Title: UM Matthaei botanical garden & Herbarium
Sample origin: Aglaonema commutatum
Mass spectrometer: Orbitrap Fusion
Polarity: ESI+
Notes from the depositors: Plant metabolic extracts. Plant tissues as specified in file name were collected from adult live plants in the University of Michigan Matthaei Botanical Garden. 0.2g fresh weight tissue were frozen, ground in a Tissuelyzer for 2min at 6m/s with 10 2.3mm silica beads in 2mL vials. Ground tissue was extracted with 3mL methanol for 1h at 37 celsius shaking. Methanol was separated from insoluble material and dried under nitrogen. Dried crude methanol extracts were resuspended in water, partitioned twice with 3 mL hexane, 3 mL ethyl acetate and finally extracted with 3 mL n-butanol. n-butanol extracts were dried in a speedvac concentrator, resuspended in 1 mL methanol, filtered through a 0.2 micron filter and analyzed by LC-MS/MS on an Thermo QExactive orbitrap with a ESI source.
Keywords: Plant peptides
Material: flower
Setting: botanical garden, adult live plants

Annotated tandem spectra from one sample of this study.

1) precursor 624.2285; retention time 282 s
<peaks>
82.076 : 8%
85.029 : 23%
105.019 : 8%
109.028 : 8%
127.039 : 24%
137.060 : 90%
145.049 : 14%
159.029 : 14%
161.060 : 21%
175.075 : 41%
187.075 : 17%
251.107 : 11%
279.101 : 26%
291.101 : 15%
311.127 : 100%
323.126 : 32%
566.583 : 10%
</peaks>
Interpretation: Likely formula C29H34O14 ([M+NH4]+, ion C29H38NO14+).
Fragment ions: 311.127 = C19H19O4+; 291.101 = C19H15O3+; 279.101 = C18H15O3+; 251.107 = C17H15O2+; 187.075 = C12H11O2+; 175.075 = C11H11O2+; 161.060 = C10H9O2+; 159.029 = C6H7O5+; 145.049 = C6H9O4+; 137.060 = C8H9O2+; 127.039 = C6H7O3+; 109.028 = C6H5O2+; 105.019 = C3H5O4+; 85.029 = C4H5O2+

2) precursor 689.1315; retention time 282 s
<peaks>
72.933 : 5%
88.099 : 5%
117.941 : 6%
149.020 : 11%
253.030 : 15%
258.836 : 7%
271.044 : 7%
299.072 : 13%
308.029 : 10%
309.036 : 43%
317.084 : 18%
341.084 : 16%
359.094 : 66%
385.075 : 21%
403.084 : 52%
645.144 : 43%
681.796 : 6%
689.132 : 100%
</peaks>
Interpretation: Likely formula C29H30O18 ([M+Na]+, ion C29H30NaO18+). Class: Flavonoids.
Fragment ions: 689.132 = precursor; 645.144 = C28H30NaO16+ (loss of CO2); 403.084 = C14H20NaO12+; 359.094 = C13H20NaO10+; 341.084 = C13H18NaO9+; 317.084 = C11H18NaO9+; 309.036 = C15H10NaO6+; 308.029 = C15H9NaO6+•; 149.020 = C6H6NaO3+

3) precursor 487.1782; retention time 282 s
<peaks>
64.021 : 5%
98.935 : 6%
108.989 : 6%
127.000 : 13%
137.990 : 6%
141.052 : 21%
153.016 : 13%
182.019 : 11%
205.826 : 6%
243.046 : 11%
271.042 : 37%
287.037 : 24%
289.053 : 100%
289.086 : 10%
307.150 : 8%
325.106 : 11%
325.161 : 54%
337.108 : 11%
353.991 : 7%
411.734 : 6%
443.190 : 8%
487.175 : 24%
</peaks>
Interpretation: Not annotated.

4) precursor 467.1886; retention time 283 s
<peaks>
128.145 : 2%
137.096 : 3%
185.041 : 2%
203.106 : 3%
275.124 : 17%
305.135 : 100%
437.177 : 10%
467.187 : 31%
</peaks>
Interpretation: Likely formula C21H32O10 ([M+Na]+, ion C21H32NaO10+).
Fragment ions: 467.187 = precursor; 437.177 = C20H30NaO9+ (loss of CH2O); 305.135 = C15H22NaO5+

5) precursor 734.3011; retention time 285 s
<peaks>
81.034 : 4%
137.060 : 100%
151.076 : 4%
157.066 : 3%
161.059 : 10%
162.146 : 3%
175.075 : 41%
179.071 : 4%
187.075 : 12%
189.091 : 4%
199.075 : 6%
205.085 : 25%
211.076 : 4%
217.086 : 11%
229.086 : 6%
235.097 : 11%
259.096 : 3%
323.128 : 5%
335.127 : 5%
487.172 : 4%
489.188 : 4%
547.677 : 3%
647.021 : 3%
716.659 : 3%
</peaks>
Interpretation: Likely formula C36H44O15 ([M+NH4]+, ion C36H48NO15+).
Fragment ions: 335.127 = C21H19O4+; 323.128 = C20H19O4+; 235.097 = C13H15O4+; 229.086 = C14H13O3+; 217.086 = C13H13O3+; 211.076 = C14H11O2+; 205.085 = C12H13O3+; 199.075 = C13H11O2+; 189.091 = C12H13O2+; 187.075 = C12H11O2+; 175.075 = C11H11O2+; 161.059 = C10H9O2+; 137.060 = C8H9O2+

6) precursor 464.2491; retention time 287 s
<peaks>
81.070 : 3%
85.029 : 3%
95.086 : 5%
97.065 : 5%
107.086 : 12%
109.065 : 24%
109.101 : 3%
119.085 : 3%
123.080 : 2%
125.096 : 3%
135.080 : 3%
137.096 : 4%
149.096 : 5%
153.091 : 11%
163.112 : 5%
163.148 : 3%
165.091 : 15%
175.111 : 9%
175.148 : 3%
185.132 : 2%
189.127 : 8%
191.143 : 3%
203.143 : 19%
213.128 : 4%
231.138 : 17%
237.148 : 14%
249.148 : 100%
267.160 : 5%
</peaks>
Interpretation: Ion formula C21H38NO10+; adduct and structure open.
Fragment ions: 267.160 = C15H23O4+; 249.148 = C15H21O3+; 237.148 = C14H21O3+; 231.138 = C15H19O2+; 213.128 = C15H17O+; 203.143 = C14H19O+; 189.127 = C13H17O+; 175.111 = C12H15O+; 165.091 = C10H13O2+; 163.112 = C11H15O+; 153.091 = C9H13O2+; 149.096 = C10H13O+; 109.065 = C7H9O+; 107.086 = C8H11+; 97.065 = C6H9O+; 95.086 = C7H11+

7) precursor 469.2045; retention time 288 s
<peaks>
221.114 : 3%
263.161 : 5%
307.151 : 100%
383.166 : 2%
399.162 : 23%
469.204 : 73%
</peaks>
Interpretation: Likely formula C21H34O10 ([M+Na]+, ion C21H34NaO10+).
Fragment ions: 469.204 = precursor; 399.162 = C17H28NaO9+ (loss of C4H6O); 307.151 = C15H24NaO5+; 263.161 = C14H24NaO3+

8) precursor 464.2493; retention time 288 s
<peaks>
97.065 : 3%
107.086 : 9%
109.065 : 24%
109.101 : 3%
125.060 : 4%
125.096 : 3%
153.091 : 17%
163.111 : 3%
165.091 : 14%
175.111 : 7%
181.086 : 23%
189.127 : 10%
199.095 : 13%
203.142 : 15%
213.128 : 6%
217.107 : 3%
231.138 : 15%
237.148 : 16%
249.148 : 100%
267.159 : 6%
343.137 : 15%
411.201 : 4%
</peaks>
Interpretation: Likely formula C21H34O10 ([M+NH4]+, ion C21H38NO10+).
Fragment ions: 267.159 = C15H23O4+; 249.148 = C15H21O3+; 237.148 = C14H21O3+; 231.138 = C15H19O2+; 213.128 = C15H17O+; 203.142 = C14H19O+; 189.127 = C13H17O+; 181.086 = C10H13O3+; 175.111 = C12H15O+; 165.091 = C10H13O2+; 153.091 = C9H13O2+; 109.065 = C7H9O+; 107.086 = C8H11+

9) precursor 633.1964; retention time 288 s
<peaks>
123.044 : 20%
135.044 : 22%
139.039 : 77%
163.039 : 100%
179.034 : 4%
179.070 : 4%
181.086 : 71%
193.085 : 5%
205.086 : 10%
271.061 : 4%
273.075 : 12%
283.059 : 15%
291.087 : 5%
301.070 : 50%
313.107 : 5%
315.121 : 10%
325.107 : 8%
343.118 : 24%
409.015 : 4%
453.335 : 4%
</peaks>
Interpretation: Likely formula C34H32O12 ([M+H]+, ion C34H33O12+).
Fragment ions: 343.118 = C19H19O6+; 325.107 = C19H17O5+; 313.107 = C18H17O5+; 301.070 = C16H13O6+; 291.087 = C15H15O6+; 283.059 = C16H11O5+; 273.075 = C15H13O5+; 205.086 = C12H13O3+; 193.085 = C11H13O3+; 181.086 = C10H13O3+; 179.070 = C10H11O3+; 163.039 = C9H7O3+; 139.039 = C7H7O3+; 135.044 = C8H7O2+; 123.044 = C7H7O2+

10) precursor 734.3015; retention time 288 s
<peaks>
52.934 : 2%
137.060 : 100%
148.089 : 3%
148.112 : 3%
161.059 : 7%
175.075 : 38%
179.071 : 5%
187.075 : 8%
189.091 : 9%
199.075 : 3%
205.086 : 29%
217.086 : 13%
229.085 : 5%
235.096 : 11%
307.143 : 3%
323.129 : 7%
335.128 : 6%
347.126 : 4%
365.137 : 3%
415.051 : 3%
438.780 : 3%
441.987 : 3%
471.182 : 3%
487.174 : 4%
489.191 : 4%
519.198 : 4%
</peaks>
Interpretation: Likely formula C36H44O15 ([M+NH4]+, ion C36H48NO15+).
Fragment ions: 335.128 = C21H19O4+; 323.129 = C20H19O4+; 235.096 = C13H15O4+; 217.086 = C13H13O3+; 205.086 = C12H13O3+; 189.091 = C12H13O2+; 187.075 = C12H11O2+; 179.071 = C10H11O3+; 175.075 = C11H11O2+; 161.059 = C10H9O2+; 137.060 = C8H9O2+

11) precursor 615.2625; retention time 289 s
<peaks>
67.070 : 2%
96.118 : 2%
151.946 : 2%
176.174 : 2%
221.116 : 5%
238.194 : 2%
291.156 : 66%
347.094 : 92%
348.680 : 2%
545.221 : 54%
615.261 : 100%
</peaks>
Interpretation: Likely formula C27H44O14 ([M+Na]+, ion C27H44NaO14+).
Fragment ions: 615.261 = precursor; 347.094 = C12H20NaO10+; 291.156 = C15H24NaO4+; 221.116 = C11H18NaO3+

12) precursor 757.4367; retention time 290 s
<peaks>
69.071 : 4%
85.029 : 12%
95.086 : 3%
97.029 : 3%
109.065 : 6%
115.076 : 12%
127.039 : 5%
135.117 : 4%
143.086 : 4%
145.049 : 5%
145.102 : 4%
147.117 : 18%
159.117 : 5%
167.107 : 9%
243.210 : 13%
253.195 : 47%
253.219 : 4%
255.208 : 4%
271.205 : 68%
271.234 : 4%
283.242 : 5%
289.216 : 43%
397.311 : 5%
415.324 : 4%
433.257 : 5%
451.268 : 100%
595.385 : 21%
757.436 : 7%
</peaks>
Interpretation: Likely formula C39H64O14 ([M+H]+, ion C39H65O14+).
Fragment ions: 757.436 = precursor; 595.385 = C33H55O9+; 451.268 = C25H39O7+; 433.257 = C25H37O6+; 397.311 = C27H41O2+; 289.216 = C19H29O2+; 283.242 = C21H31+; 271.205 = C19H27O+; 253.195 = C19H25+; 243.210 = C18H27+; 167.107 = C10H15O2+; 159.117 = C12H15+; 147.117 = C11H15+; 145.102 = C11H13+; 145.049 = C6H9O4+; 127.039 = C6H7O3+; 115.076 = C6H11O2+; 109.065 = C7H9O+; 85.029 = C4H5O2+; 69.071 = C5H9+

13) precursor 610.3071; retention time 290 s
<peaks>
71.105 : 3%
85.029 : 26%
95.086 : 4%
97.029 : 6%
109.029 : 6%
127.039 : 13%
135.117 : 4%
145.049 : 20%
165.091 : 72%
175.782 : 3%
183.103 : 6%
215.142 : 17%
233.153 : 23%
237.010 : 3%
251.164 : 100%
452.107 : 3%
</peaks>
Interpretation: Likely formula C27H44O14 ([M+NH4]+, ion C27H48NO14+).
Fragment ions: 251.164 = C15H23O3+; 233.153 = C15H21O2+; 215.142 = C15H19O+; 165.091 = C10H13O2+; 145.049 = C6H9O4+; 135.117 = C10H15+; 127.039 = C6H7O3+; 109.029 = C6H5O2+; 97.029 = C5H5O2+; 85.029 = C4H5O2+

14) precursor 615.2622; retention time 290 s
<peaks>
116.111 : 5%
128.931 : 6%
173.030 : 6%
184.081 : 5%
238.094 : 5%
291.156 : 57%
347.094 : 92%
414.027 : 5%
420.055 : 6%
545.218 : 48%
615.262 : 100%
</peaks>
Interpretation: Likely formula C27H44O14 ([M+Na]+, ion C27H44NaO14+).
Fragment ions: 615.262 = precursor; 545.218 = C23H38NaO13+ (loss of C4H6O); 347.094 = C12H20NaO10+; 291.156 = C15H24NaO4+; 173.030 = C3H9O8+

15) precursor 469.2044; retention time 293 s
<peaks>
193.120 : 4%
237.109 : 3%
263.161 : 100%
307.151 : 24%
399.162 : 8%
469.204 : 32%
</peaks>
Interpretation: Likely formula C21H34O10 ([M+Na]+, ion C21H34NaO10+).
Fragment ions: 469.204 = precursor; 399.162 = C17H28NaO9+ (loss of C4H6O); 307.151 = C15H24NaO5+; 263.161 = C14H24NaO3+; 193.120 = C10H18NaO2+

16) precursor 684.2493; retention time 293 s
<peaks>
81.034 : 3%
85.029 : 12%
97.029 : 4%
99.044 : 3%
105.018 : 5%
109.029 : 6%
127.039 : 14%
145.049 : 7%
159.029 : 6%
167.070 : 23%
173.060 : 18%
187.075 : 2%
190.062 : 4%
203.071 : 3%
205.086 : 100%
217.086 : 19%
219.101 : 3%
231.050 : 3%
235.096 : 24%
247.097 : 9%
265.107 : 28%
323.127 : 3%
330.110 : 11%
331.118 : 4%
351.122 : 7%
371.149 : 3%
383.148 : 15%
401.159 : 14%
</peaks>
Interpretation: Likely formula C31H38O16 ([M+NH4]+, ion C31H42NO16+).
Ranked candidates for C31H38O16 [M+NH4]+: COc1cc(C2OCC3C(c4cc(OC)c(OC5OC(COC(=O)CC(=O)O)C(O)C(O)C5O)c(OC)c4)OCC23)cc(OC)c1O (in silico) 0.22; none of these 0.78
Fragment ions: 401.159 = C22H25O7+; 383.148 = C22H23O6+; 351.122 = C21H19O5+; 330.110 = C18H18O6+•; 265.107 = C14H17O5+; 247.097 = C14H15O4+; 235.096 = C13H15O4+; 217.086 = C13H13O3+; 205.086 = C12H13O3+; 173.060 = C11H9O2+; 167.070 = C9H11O3+; 159.029 = C6H7O5+; 145.049 = C6H9O4+; 127.039 = C6H7O3+; 109.029 = C6H5O2+; 105.018 = C3H5O4+; 97.029 = C5H5O2+; 85.029 = C4H5O2+

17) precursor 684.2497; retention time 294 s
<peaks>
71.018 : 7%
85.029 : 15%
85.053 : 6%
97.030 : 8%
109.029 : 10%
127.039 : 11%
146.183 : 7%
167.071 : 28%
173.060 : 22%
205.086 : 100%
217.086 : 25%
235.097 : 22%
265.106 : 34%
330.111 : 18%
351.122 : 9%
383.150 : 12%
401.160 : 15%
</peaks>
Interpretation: Likely formula C31H38O16 ([M+NH4]+, ion C31H42NO16+). Class: Lignan glycosides.
Ranked candidates for C31H38O16 [M+NH4]+: COc1cc(C2OCC3C(c4cc(OC)c(OC5OC(COC(=O)CC(=O)O)C(O)C(O)C5O)c(OC)c4)OCC23)cc(OC)c1O (in silico) 0.22; none of these 0.78
Fragment ions: 401.160 = C22H25O7+; 383.150 = C22H23O6+; 351.122 = C21H19O5+; 330.111 = C18H18O6+•; 235.097 = C13H15O4+; 217.086 = C13H13O3+; 205.086 = C12H13O3+; 173.060 = C11H9O2+; 167.071 = C9H11O3+; 127.039 = C6H7O3+; 109.029 = C6H5O2+; 85.029 = C4H5O2+

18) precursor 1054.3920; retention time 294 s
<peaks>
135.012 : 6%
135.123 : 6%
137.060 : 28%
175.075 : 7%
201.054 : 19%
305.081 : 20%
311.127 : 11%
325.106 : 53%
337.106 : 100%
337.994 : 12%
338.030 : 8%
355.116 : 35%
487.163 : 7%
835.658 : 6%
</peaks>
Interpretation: No confident match or formula.

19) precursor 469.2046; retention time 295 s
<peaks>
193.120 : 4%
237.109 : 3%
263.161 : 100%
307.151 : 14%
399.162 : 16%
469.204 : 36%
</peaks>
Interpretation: Likely formula C21H34O10 ([M+Na]+, ion C21H34NaO10+).
Fragment ions: 469.204 = precursor; 399.162 = C17H28NaO9+ (loss of C4H6O); 307.151 = C15H24NaO5+; 263.161 = C14H24NaO3+

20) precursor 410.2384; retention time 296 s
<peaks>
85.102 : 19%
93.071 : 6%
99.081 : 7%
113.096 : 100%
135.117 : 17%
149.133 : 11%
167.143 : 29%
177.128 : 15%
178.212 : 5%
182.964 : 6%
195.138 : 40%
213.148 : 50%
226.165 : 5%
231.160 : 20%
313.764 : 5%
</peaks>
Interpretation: Likely formula C18H32O9 ([M+NH4]+, ion C18H36NO9+).
Fragment ions: 231.160 = C12H23O4+; 213.148 = C12H21O3+; 195.138 = C12H19O2+; 177.128 = C12H17O+; 167.143 = C11H19O+; 149.133 = C11H17+; 135.117 = C10H15+; 113.096 = C7H13O+; 99.081 = C6H11O+; 85.102 = C6H13+
